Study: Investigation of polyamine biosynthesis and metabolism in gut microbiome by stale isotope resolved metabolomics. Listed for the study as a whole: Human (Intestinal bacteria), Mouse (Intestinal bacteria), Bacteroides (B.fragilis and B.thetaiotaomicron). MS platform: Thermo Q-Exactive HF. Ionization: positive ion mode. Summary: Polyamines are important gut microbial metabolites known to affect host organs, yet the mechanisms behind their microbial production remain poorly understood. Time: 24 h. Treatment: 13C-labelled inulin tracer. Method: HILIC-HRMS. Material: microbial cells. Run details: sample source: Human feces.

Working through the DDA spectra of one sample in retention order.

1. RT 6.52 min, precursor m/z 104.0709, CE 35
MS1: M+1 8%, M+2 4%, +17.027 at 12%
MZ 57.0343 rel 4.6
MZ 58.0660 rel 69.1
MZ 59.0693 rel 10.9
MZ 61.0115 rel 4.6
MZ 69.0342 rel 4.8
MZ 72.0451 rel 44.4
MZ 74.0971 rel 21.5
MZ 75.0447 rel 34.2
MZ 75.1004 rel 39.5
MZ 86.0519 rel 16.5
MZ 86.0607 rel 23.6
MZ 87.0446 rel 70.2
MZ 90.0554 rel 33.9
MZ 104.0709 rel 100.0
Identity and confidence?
Likely formula C4H9NO2 ([M+H]+, ion C4H10NO2+). (p = 0.95).
Annotated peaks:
m/z 104.0709 precursor
m/z 90.0554 C3H8NO2+ (CH2 lost)
m/z 87.0446 C4H7O2+ (NH3 lost)
m/z 86.0607 C4H8NO+ (H2O lost)
m/z 75.0447 C3H7O2+ (CH3N lost)
m/z 72.0451 C3H6NO+ (CH4O lost)
m/z 69.0342 C4H5O+ (H2O + NH3 lost)
m/z 58.0660 C3H8N+ (CH2O2 lost)
m/z 57.0343 C3H5O+ (CH5NO lost)
Candidates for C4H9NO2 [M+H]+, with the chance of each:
3-aminoisobutanoic acid, CC(CN)C(=O)O: 26%
Beta-alanine methyl ester, COC(=O)CCN: 7%
not listed: 67%

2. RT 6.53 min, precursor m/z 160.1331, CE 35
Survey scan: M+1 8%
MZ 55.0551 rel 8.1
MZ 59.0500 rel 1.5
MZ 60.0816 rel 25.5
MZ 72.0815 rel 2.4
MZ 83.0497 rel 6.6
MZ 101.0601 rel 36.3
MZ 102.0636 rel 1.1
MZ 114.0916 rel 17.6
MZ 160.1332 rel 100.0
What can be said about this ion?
Ion formula C8H18NO2+; adduct and structure open. (p = 1.00).
Annotated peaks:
m/z 160.1332 precursor
m/z 114.0916 C6H12NO+ (C2H6O lost)
m/z 101.0601 C5H9O2+ (C3H9N lost)
m/z 83.0497 C5H7O+ (C3H11NO lost)
m/z 72.0815 C4H10N+ (C4H8O2 lost)
m/z 60.0816 C3H10N+
m/z 59.0500 C3H7O+
m/z 55.0551 C4H7+

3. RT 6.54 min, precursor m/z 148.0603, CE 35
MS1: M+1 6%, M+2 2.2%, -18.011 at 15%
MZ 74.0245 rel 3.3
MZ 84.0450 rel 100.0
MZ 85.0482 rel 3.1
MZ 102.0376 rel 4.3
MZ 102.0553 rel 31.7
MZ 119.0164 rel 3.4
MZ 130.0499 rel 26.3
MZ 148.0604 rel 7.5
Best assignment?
[M+H]+ of glutamic acid (C5H9NO4); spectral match. NC(CCC(=O)O)C(=O)O.
Annotated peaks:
m/z 148.0604 precursor
m/z 130.0499 C5H8NO3+ (H2O lost)
m/z 102.0553 C4H8NO2+ (CH2O2 lost)
m/z 84.0450 C4H6NO+ (CH2O2 + H2O lost)

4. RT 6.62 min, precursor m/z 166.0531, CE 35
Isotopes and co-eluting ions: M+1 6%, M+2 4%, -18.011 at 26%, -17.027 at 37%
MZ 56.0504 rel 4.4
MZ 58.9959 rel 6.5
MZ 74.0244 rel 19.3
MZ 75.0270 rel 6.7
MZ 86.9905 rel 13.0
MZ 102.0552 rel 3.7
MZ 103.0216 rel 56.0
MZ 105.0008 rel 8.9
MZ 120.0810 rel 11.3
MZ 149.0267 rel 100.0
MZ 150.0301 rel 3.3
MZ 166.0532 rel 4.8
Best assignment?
Likely formula C5H11NO3S ([M+H]+, ion C5H12NO3S+). (p = 0.97).
Annotated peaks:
m/z 166.0532 precursor
m/z 149.0267 C5H9O3S+ (NH3 lost)
m/z 105.0008 C3H5O2S+ (C2H7NO lost)
m/z 103.0216 C4H7OS+ (CH5NO2 lost)
m/z 86.9905 C3H3OS+ (C2H9NO2 lost)
m/z 74.0244 C2H4NO2+ (C3H8OS lost)
m/z 58.9959 C2H3S+
m/z 56.0504 C3H6N+
Candidates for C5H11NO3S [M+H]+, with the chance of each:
Hydroxyethylcysteine, NC(CSCCO)C(=O)O: 45%
not listed: 55%

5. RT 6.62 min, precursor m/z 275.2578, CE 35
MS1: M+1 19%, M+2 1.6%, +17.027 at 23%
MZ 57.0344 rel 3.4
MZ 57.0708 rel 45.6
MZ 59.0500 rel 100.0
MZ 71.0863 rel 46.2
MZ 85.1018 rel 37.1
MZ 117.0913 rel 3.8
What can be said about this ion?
Likely formula C16H34O3 ([M+H]+, ion C16H35O3+). (p = 0.99).
Annotated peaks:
m/z 85.1018 C6H13+
m/z 71.0863 C5H11+
m/z 59.0500 C3H7O+
m/z 57.0708 C4H9+
Candidates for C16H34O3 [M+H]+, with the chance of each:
1-(1-decoxypropan-2-yloxy)propan-2-ol, CCCCCCCCCCOCC(C)OCC(C)O: 11%
CC(C)CCCC(C)CCOCC(C)OCC(C)O (in silico): 8%
not listed: 81%

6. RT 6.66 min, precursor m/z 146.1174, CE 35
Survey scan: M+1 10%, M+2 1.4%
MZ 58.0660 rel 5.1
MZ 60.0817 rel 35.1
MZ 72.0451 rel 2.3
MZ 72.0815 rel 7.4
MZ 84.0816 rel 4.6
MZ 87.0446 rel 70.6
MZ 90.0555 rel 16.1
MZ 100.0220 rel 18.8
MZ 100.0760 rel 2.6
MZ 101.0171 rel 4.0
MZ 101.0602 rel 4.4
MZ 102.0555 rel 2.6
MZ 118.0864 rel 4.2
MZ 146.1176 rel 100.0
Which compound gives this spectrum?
Ion formula C7H16NO2+; adduct and structure open. (p = 1.00).
Annotated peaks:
m/z 146.1176 precursor
m/z 118.0864 C5H12NO2+ (C2H4 lost)
m/z 101.0602 C5H9O2+ (C2H7N lost)
m/z 90.0555 C3H8NO2+ (C4H8 lost)
m/z 87.0446 C4H7O2+ (C3H9N lost)
m/z 84.0816 C5H10N+ (C2H6O2 lost)
m/z 72.0815 C4H10N+ (C3H6O2 lost)
m/z 60.0817 C3H10N+ (C4H6O2 lost)
m/z 58.0660 C3H8N+ (C4H8O2 lost)

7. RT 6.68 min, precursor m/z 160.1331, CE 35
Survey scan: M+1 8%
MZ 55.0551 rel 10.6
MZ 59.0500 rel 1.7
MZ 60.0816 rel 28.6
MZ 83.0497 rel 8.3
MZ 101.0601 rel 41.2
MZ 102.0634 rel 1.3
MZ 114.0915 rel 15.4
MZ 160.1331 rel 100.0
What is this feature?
Ion formula C8H18NO2+; adduct and structure open. (p = 1.00).
Annotated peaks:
m/z 160.1331 precursor
m/z 114.0915 C6H12NO+ (C2H6O lost)
m/z 101.0601 C5H9O2+ (C3H9N lost)
m/z 83.0497 C5H7O+ (C3H11NO lost)
m/z 60.0816 C3H10N+
m/z 59.0500 C3H7O+
m/z 55.0551 C4H7+

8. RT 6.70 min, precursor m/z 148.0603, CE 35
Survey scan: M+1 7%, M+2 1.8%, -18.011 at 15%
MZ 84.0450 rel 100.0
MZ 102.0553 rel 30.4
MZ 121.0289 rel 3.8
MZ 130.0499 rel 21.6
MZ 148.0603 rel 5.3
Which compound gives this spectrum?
Level 2: glutamic acid | C5H9NO4 | [M+H]+ | NC(CCC(=O)O)C(=O)O Regioisomers cannot be ruled out by MS2.
Annotated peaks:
m/z 148.0603 precursor
m/z 130.0499 C5H8NO3+ (H2O lost)
m/z 102.0553 C4H8NO2+ (CH2O2 lost)
m/z 84.0450 C4H6NO+ (CH2O2 + H2O lost)

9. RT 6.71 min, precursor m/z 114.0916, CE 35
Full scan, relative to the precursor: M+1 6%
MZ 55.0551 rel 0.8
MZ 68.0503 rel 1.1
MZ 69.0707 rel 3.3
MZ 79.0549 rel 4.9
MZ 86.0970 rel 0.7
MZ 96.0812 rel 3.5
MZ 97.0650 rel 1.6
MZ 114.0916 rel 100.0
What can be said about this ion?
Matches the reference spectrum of Caprolactam. Formula C6H11NO, ion [M+H]+, structure O=C1CCCCCN1. Could also be Cyclohexanone oxime (ON=C1CCCCC1). Possibly an in-source product of 7.
Annotated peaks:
m/z 114.0916 precursor
m/z 97.0650 C6H9O+ (NH3 lost)
m/z 96.0812 C6H10N+ (H2O lost)
m/z 86.0970 C5H12N+ (CO lost)
m/z 79.0549 C6H7+ (H2O + NH3 lost)
m/z 69.0707 C5H9+ (CH3NO lost)
m/z 68.0503 C4H6N+ (C2H6O lost)

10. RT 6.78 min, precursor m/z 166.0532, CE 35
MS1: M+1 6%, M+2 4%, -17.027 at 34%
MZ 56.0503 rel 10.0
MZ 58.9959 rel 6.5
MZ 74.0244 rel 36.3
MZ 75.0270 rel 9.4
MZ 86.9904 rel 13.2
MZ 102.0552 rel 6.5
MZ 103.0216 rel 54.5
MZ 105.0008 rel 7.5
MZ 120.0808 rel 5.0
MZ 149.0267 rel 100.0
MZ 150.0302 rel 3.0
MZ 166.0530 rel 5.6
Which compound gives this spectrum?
Likely formula C5H11NO3S ([M+H]+, ion C5H12NO3S+). (p = 0.97).
Annotated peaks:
m/z 166.0530 precursor
m/z 149.0267 C5H9O3S+ (NH3 lost)
m/z 105.0008 C3H5O2S+ (C2H7NO lost)
m/z 103.0216 C4H7OS+ (CH5NO2 lost)
m/z 102.0552 C4H8NO2+ (CH4OS lost)
m/z 86.9904 C3H3OS+ (C2H9NO2 lost)
m/z 74.0244 C2H4NO2+ (C3H8OS lost)
m/z 58.9959 C2H3S+
m/z 56.0503 C3H6N+
Candidates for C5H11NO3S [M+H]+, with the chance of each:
Hydroxyethylcysteine, NC(CSCCO)C(=O)O: 45%
not listed: 55%

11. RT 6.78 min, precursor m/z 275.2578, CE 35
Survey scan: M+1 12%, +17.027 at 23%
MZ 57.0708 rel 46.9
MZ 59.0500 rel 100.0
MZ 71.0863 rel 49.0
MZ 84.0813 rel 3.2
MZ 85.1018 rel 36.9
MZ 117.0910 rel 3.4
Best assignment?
Likely formula C16H34O3 ([M+H]+, ion C16H35O3+). (p = 0.99).
Annotated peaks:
m/z 85.1018 C6H13+
m/z 71.0863 C5H11+
m/z 59.0500 C3H7O+
m/z 57.0708 C4H9+
Candidates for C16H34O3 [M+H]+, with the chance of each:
1-(1-decoxypropan-2-yloxy)propan-2-ol, CCCCCCCCCCOCC(C)OCC(C)O: 11%
CC(C)CCCC(C)CCOCC(C)OCC(C)O (in silico): 8%
not listed: 81%

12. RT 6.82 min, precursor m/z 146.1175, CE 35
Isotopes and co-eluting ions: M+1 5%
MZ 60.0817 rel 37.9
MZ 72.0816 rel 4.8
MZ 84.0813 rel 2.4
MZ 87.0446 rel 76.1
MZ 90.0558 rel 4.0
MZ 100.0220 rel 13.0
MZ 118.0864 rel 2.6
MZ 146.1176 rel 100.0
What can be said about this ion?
Ion formula C7H16NO2+; adduct and structure open. (p = 1.00).
Annotated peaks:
m/z 146.1176 precursor
m/z 90.0558 C3H8NO2+ (C4H8 lost)
m/z 87.0446 C4H7O2+ (C3H9N lost)
m/z 72.0816 C4H10N+ (C3H6O2 lost)
m/z 60.0817 C3H10N+ (C4H6O2 lost)
